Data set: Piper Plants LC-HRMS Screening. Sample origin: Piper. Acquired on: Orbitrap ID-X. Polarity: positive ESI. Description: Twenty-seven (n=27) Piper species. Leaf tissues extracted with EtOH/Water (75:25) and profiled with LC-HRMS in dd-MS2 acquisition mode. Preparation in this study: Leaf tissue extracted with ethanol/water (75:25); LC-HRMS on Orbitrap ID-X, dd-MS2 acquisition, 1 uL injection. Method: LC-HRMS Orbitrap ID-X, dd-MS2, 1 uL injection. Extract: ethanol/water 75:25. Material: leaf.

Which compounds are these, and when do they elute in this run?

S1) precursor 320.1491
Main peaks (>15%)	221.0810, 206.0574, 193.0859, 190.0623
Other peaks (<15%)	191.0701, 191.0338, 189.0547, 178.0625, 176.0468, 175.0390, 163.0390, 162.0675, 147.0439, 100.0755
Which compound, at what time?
Putatively Dihydropiplartine (C17H21NO5, [M+H]+): COc1cc(C=CC(=O)N2CCCCC2=O)cc(OC)c1OC Regioisomers cannot be ruled out by MS2. RT 7.7 min.
Peak formulas, by exact mass: 147.0439 = C9H7O2+ coumaroyl acylium; 162.0675 = C10H10O2+•; 163.0390 = C9H7O3+ caffeoyl acylium; 175.0390 = C10H7O3+; 189.0547 = C11H9O3+; 190.0623 = C11H10O3+•; 193.0859 = C11H13O3+ (*C=Cc1cc(OC)c(OC)c(OC)c1); 206.0574 = C11H10O4+•; 221.0810 = C12H13O4+ (*C(=O)C=Cc1cc(OC)c(OC)c(OC)c1)

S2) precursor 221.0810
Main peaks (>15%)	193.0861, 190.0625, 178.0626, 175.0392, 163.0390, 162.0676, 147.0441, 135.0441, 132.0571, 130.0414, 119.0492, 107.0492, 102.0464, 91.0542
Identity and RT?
The ion is C12H13O4+. Estimated probability 1.00. RT 7.6 min.
Peak formulas, by exact mass: 91.0542 = C7H7+; 102.0464 = C8H6+•; 107.0492 = C7H7O+; 119.0492 = C8H7O+; 130.0414 = C9H6O+•; 132.0571 = C9H8O+•; 135.0441 = C8H7O2+ (C4H6O2 lost); 147.0441 = C9H7O2+ (C3H6O2 lost); 162.0676 = C10H10O2+•; 163.0390 = C9H7O3+ (C3H6O lost); 175.0392 = C10H7O3+ (C2H6O lost); 178.0626 = C10H10O3+•; 190.0625 = C11H10O3+•; 193.0861 = C11H13O3+ (CO lost)

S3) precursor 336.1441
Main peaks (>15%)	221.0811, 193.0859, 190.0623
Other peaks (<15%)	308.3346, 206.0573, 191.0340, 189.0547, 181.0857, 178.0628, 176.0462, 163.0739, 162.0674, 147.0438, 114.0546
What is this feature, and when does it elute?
The ion is C17H22NO6+. Estimated probability 1.00. RT 6.6 min.
Peak formulas, by exact mass: 190.0623 = C11H10O3+•; 191.0340 = C10H7O4+; 193.0859 = C11H13O3+; 206.0573 = C11H10O4+•; 221.0811 = C12H13O4+

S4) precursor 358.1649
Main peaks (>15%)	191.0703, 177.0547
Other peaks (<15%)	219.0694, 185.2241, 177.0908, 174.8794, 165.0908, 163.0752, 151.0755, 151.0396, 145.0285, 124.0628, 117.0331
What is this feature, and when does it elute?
The ion is C20H24NO5+. Estimated probability 1.00. RT 7.1 min.
Peak formulas, by exact mass: 145.0285 = C9H5O2+; 151.0396 = C8H7O3+; 151.0755 = C9H11O2+; 163.0752 = C10H11O2+; 165.0908 = C10H13O2+; 177.0547 = C10H9O3+; 177.0908 = C11H13O2+; 191.0703 = C11H11O3+

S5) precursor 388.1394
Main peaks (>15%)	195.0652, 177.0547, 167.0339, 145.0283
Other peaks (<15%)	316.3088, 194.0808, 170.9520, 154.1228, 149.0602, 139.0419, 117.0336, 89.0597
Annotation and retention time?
Best ion formula, uncertain: C20H22NO7+. Estimated probability 0.73. RT 6.6 min.
Peak formulas, by exact mass: 117.0336 = C8H5O+; 145.0283 = C9H5O2+; 167.0339 = C8H7O4+; 177.0547 = C10H9O3+; 194.0808 = C10H12NO3+; 195.0652 = C10H11O4+

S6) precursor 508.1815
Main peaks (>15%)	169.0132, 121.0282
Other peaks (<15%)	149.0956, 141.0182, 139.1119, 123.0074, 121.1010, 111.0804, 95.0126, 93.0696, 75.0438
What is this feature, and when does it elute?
Formula C24H26O11 ([M+NH4]+), rings plus double bonds: 12. No structure assigned. RT 6.4 min.
Peak formulas, by exact mass: 93.0696 = C7H9+; 121.0282 = C7H5O2+; 121.1010 = C9H13+; 141.0182 = C6H5O4+; 169.0132 = C7H5O5+

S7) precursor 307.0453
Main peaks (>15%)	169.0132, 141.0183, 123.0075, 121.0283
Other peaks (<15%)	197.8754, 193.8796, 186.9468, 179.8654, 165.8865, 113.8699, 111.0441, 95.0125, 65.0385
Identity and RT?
Ion C14H11O8+, likely [M+H]+ of C14H10O8; structure open. Estimated probability 0.93. RT 6.5 min.
Peak formulas, by exact mass: 95.0125 = C5H3O2+; 121.0283 = C7H5O2+; 141.0183 = C6H5O4+; 169.0132 = C7H5O5+

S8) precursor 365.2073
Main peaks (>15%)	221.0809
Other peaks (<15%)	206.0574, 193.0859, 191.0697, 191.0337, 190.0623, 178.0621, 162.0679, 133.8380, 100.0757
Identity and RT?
Ion C19H29N2O5+, likely [M+H]+ of C19H28N2O5; structure open. Estimated probability 0.97. RT 7.7 min.
Structure candidates for C19H28N2O5 [M+H]+, most likely first: COc1cc(C=CC(=O)NCCCN2CCOCC2)cc(OC)c1OC (in silico), p=0.20; not listed, p=0.80
Peak formulas, by exact mass: 190.0623 = C11H10O3+•; 193.0859 = C11H13O3+; 221.0809 = C12H13O4+

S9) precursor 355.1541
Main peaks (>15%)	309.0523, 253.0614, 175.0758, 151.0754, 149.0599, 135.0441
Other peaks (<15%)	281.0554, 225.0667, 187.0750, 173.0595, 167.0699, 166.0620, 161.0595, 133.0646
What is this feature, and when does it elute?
The ion is C21H23O5+. Estimated probability 0.99. RT 6.9 min.
Peak formulas, by exact mass: 133.0646 = C9H9O+; 135.0441 = C8H7O2+; 149.0599 = C9H9O2+; 151.0754 = C9H11O2+; 161.0595 = C10H9O2+; 167.0699 = C9H11O3+; 173.0595 = C11H9O2+; 175.0758 = C11H11O2+; 187.0750 = C12H11O2+

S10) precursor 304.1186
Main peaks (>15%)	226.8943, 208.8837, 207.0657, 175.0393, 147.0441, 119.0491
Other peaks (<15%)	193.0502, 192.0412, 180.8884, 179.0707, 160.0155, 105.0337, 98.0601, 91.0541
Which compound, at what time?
The ion is C16H18NO5+. Estimated probability 1.00. RT 6.3 min.
Peak formulas, by exact mass: 91.0541 = C7H7+; 98.0601 = C5H8NO+; 119.0491 = C8H7O+; 147.0441 = C9H7O2+; 175.0393 = C10H7O3+; 179.0707 = C10H11O3+; 193.0502 = C10H9O4+; 207.0657 = C11H11O4+ (C5H7NO lost)

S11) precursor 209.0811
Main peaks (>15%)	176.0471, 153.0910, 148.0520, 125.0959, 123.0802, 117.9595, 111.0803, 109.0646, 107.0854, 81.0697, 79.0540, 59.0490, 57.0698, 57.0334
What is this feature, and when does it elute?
The ion is C11H13O4+. Estimated probability 1.00. RT 6.9 min.
Peak formulas, by exact mass: 57.0334 = C3H5O+; 57.0698 = C4H9+; 59.0490 = C3H7O+; 79.0540 = C6H7+; 81.0697 = C6H9+; 107.0854 = C8H11+; 109.0646 = C7H9O+; 111.0803 = C7H11O+ (C4H2O3 lost); 123.0802 = C8H11O+ (C3H2O3 lost); 125.0959 = C8H13O+ (C3O3 lost); 148.0520 = C9H8O2+•; 153.0910 = C9H13O2+ (C2O2 lost); 176.0471 = C10H8O3+•

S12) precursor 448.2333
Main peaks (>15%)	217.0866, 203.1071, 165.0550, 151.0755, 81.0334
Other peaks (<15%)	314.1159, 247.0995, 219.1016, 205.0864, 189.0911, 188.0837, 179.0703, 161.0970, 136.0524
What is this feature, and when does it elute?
Ion C24H34NO7+, likely [M+NH4]+ of C24H30O7; structure open. Estimated probability 0.99. RT 7.4 min.
Peak formulas, by exact mass: 81.0334 = C5H5O+; 151.0755 = C9H11O2+; 165.0550 = C9H9O3+; 179.0703 = C10H11O3+; 189.0911 = C12H13O2+; 203.1071 = C13H15O2+; 205.0864 = C12H13O3+; 217.0866 = C13H13O3+; 219.1016 = C13H15O3+

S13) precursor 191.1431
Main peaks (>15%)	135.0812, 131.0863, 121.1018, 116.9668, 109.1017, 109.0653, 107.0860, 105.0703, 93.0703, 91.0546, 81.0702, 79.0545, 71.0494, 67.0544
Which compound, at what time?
The ion is C13H19O+. Estimated probability 0.99. RT 6.7 min.
Structure candidates for C13H18O [M+H]+, most likely first: 4-(2,6,6-trimethylcyclohex-2-en-1-ylidene)but-3-en-2-one, CC(=O)C=C=C1C(C)=CCCC1(C)C, p=0.23; 4-(6,6-dimethyl-2-bicyclo[3.1.1]hept-2-enyl)but-3-en-2-one, CC(=O)C=CC1=CCC2CC1C2(C)C, p=0.15; not listed, p=0.62
Peak formulas, by exact mass: 67.0544 = C5H7+; 71.0494 = C4H7O+; 79.0545 = C6H7+; 81.0702 = C6H9+; 91.0546 = C7H7+; 93.0703 = C7H9+ (C6H10O lost); 105.0703 = C8H9+ (C5H10O lost); 107.0860 = C8H11+ (C5H8O lost); 109.0653 = C7H9O+ (C6H10 lost); 109.1017 = C8H13+ (C5H6O lost); 121.1018 = C9H13+ (C4H6O lost); 131.0863 = C10H11+ (C3H8O lost); 135.0812 = C9H11O+ (C4H8 lost)

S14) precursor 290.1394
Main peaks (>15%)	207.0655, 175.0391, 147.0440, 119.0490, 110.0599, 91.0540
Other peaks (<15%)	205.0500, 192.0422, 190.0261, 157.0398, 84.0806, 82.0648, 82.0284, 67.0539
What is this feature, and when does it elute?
Ion C16H20NO4+, likely [M+H]+ of C16H19NO4; structure open. Estimated probability 0.90. RT 7.1 min.
Structure candidates for C16H19NO4 [M+H]+, most likely first: COc1cc(C=CC(=O)N2C=CCCC2)cc(OC)c1O (in silico), p=0.16; not listed, p=0.84
Peak formulas, by exact mass: 67.0539 = C5H7+; 82.0284 = C4H4NO+; 82.0648 = C5H8N+; 84.0806 = C5H10N+; 91.0540 = C7H7+; 110.0599 = C6H8NO+; 119.0490 = C8H7O+; 147.0440 = C9H7O2+; 175.0391 = C10H7O3+; 205.0500 = C11H9O4+ (C5H11N lost); 207.0655 = C11H11O4+ (C5H9N lost)

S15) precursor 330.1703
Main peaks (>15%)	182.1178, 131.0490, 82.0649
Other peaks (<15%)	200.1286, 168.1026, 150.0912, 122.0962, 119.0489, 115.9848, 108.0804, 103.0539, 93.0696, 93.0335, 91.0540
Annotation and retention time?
Level 3: related to the [M+H]+ ion of Cocaine, COC(=O)C1C(OC(=O)c2ccccc2)CC2CCC1N2C, with +C2H2 (+26.0157 Da). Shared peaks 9, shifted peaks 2. Formula C19H23NO4, [M+H]+. Likely change: C2H2 more (two carbons and a double bond). The link is tentative. RT 6.3 min.
Peak formulas, by exact mass: 82.0649 = C5H8N+; 91.0540 = C7H7+; 93.0335 = C6H5O+; 93.0696 = C7H9+; 103.0539 = C8H7+; 108.0804 = C7H10N+; 119.0489 = C8H7O+; 122.0962 = C8H12N+; 131.0490 = C9H7O+; 150.0912 = C9H12NO+; 182.1178 = C10H16NO2+

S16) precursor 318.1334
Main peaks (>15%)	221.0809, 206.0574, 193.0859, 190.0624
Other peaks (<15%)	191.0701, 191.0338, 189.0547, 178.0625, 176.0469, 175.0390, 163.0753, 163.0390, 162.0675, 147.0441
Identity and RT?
Level 2: Piperlongumine | C17H19NO5 | [M+H]+ | COc1cc(C=CC(=O)N2CCC=CC2=O)cc(OC)c1OC. RT 7.4 min.
Peak formulas, by exact mass: 147.0441 = C9H7O2+ coumaroyl acylium; 162.0675 = C10H10O2+•; 163.0390 = C9H7O3+ caffeoyl acylium; 163.0753 = C10H11O2+; 175.0390 = C10H7O3+; 189.0547 = C11H9O3+; 190.0624 = C11H10O3+•; 191.0338 = C10H7O4+; 191.0701 = C11H11O3+; 193.0859 = C11H13O3+ (*C=Cc1cc(OC)c(OC)c(OC)c1); 206.0574 = C11H10O4+•; 221.0809 = C12H13O4+ (*C(=O)C=Cc1cc(OC)c(OC)c(OC)c1)

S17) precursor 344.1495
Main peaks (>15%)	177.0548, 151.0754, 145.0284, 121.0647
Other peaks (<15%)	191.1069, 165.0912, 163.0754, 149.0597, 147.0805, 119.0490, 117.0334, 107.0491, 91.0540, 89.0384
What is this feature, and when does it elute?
[M+H]+ of C19H21NO5. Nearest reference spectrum n-feruloyl-3-methoxytyramine, COc1cc(C=CC(O)=NCCc2ccc(O)c(OC)c2)ccc1O; the fit is partial, so an isomer is as likely. RT 6.3 min.
Peak formulas, by exact mass: 117.0334 = C8H5O+; 119.0490 = C8H7O+; 145.0284 = C9H5O2+; 149.0597 = C9H9O2+; 151.0754 = C9H11O2+; 177.0548 = C10H9O3+

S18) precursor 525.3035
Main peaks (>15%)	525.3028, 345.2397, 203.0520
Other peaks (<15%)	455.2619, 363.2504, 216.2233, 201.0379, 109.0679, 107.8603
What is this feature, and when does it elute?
Ion C26H46NaO9+, likely [M+Na]+ of C26H46O9; structure open. Estimated probability 0.94. RT 6.4 min.
Peak formulas, by exact mass: 203.0520 = C6H12NaO6+; 345.2397 = C20H34NaO3+; 363.2504 = C20H36NaO4+; 525.3028 = precursor

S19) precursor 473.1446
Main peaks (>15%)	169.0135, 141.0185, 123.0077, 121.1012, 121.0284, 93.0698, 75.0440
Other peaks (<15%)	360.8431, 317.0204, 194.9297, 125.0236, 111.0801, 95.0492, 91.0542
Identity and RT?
Precursor ion composition C24H25O10+; no structure assigned. RT 6.4 min.
Peak formulas, by exact mass: 75.0440 = C3H7O2+; 91.0542 = C7H7+; 93.0698 = C7H9+; 95.0492 = C6H7O+; 111.0801 = C7H11O+; 121.0284 = C7H5O2+; 121.1012 = C9H13+; 125.0236 = C6H5O3+; 141.0185 = C6H5O4+; 169.0135 = C7H5O5+

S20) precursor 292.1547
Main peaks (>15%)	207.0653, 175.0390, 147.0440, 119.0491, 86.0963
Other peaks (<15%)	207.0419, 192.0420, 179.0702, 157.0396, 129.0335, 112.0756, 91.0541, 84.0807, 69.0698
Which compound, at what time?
The ion is C16H22NO4+. Estimated probability 1.00. RT 7.0 min.
Peak formulas, by exact mass: 69.0698 = C5H9+; 86.0963 = C5H12N+; 91.0541 = C7H7+; 112.0756 = C6H10NO+; 119.0491 = C8H7O+; 147.0440 = C9H7O2+; 175.0390 = C10H7O3+; 207.0653 = C11H11O4+ (C5H11N lost)

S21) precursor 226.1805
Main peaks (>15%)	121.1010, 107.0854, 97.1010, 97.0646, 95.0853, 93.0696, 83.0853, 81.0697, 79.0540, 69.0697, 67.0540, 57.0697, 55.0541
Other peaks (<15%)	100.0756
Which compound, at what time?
The ion is C13H24NO2+. Estimated probability 1.00. RT 7.5 min.
Peak formulas, by exact mass: 55.0541 = C4H7+; 57.0697 = C4H9+; 67.0540 = C5H7+; 69.0697 = C5H9+; 79.0540 = C6H7+; 81.0697 = C6H9+; 83.0853 = C6H11+; 93.0696 = C7H9+; 95.0853 = C7H11+; 97.0646 = C6H9O+; 97.1010 = C7H13+; 100.0756 = C5H10NO+; 107.0854 = C8H11+; 121.1010 = C9H13+

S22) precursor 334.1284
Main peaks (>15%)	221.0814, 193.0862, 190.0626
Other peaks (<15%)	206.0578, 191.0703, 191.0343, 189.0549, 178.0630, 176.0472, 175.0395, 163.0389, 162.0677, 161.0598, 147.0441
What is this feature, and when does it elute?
The ion is C17H20NO6+. Class: Cinnamic acids and derivatives. Estimated probability 1.00. RT 6.8 min.
Peak formulas, by exact mass: 147.0441 = C9H7O2+; 190.0626 = C11H10O3+•; 191.0343 = C10H7O4+; 191.0703 = C11H11O3+; 193.0862 = C11H13O3+; 206.0578 = C11H10O4+•; 221.0814 = C12H13O4+

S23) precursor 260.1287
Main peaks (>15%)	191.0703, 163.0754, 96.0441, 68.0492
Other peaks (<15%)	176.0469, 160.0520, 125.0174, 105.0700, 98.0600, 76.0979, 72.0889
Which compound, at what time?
Ion C15H18NO3+, likely [M+H]+ of C15H17NO3; structure open. Class: Cinnamic acids and derivatives. Estimated probability 0.97. RT 7.3 min.
Structure candidates for C15H17NO3 [M+H]+, most likely first: COc1ccc(C=CC(=O)N2CC=CC2)cc1OC (in silico), p=0.12; not listed, p=0.88
Peak formulas, by exact mass: 68.0492 = C4H6N+; 96.0441 = C5H6NO+; 98.0600 = C5H8NO+; 105.0700 = C8H9+; 163.0754 = C10H11O2+ (C5H7NO lost); 191.0703 = C11H11O3+ (C4H7N lost)

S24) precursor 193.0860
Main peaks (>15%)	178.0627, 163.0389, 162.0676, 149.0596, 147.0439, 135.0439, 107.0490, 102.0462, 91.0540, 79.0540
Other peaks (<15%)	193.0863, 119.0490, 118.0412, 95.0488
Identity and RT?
The ion is C11H13O3+. Estimated probability 1.00. RT 7.4 min.
Peak formulas, by exact mass: 79.0540 = C6H7+; 91.0540 = C7H7+; 95.0488 = C6H7O+ (C5H6O2 lost); 102.0462 = C8H6+•; 107.0490 = C7H7O+ (C4H6O2 lost); 118.0412 = C8H6O+•; 119.0490 = C8H7O+ (C3H6O2 lost); 135.0439 = C8H7O2+ (C3H6O lost); 147.0439 = C9H7O2+ (C2H6O lost); 149.0596 = C9H9O2+ (C2H4O lost); 162.0676 = C10H10O2+•; 163.0389 = C9H7O3+ (C2H6 lost); 178.0627 = C10H10O3+•; 193.0863 = precursor

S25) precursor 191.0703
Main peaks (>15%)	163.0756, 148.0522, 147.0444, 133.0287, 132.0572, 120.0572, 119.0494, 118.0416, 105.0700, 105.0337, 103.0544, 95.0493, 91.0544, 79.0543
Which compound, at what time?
C11H12O4, seen as [M+H-H2O]+. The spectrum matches 3,4-Dimethoxycinnamic acid, COc1ccc(C=CC(=O)O)cc1OC (MSI level 2). RT 7.2 min.
Peak formulas, by exact mass: 79.0543 = C6H7+; 91.0544 = C7H7+ benzyl/tropylium; 95.0493 = C6H7O+ (C5H4O2 lost); 103.0544 = C8H7+ (C3H4O3 lost); 105.0337 = C7H5O+ (C4H6O2 lost); 105.0700 = C8H9+ (C3H2O3 lost); 118.0416 = C8H6O+•; 119.0494 = C8H7O+ (C3H4O2 lost); 120.0572 = C8H8O+•; 132.0572 = C9H8O+•; 133.0287 = C8H5O2+ (C3H6O lost); 147.0444 = C9H7O2+ coumaroyl acylium; 148.0522 = C9H8O2+•; 163.0756 = C10H11O2+ (CO lost)
